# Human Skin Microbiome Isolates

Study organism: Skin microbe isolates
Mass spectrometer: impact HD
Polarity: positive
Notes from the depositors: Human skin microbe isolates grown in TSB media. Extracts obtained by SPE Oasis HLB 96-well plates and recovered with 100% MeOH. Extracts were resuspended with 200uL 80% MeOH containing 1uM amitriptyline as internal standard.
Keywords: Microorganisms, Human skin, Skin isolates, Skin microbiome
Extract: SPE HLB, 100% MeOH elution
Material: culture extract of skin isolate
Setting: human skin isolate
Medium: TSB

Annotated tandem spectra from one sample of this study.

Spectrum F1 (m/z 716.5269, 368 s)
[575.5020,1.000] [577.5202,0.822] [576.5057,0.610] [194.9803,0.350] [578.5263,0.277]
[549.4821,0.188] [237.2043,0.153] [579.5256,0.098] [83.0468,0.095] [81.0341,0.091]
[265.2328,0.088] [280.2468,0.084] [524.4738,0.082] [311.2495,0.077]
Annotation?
Level 3: PE 34:2 | C39H74NO8P | [M+H]+.
Fragment ions: 577.5202: C37H69O4+ (loss of C2H6NO4P); 575.5020: C37H67O4+ (loss of C2H8NO4P); 81.0341: C5H5O+

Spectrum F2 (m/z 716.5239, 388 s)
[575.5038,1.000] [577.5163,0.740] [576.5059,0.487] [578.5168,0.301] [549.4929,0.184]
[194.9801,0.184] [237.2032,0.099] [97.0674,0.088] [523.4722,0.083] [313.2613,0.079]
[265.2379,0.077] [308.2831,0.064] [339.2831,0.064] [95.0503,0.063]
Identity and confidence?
Lipid: PE 34:2 (C39H74NO8P, [M+H]+).
Fragment ions: 575.5038: C37H67O4+ (loss of C2H8NO4P); 523.4722: C33H63O4+ (loss of C6H12NO4P)

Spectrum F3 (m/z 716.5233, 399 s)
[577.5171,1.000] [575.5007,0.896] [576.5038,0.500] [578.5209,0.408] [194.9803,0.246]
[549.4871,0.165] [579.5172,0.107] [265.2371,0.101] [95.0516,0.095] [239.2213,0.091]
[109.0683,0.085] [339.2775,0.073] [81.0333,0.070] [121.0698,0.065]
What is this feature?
Level 3: PE 34:2 | C39H74NO8P | [M+H]+. Sum composition; the individual chains are not resolved.
Fragment ions: 577.5171: C37H69O4+ (loss of C2H6NO4P); 549.4871: C35H65O4+ (loss of C4H10NO4P); 81.0333: C5H5O+
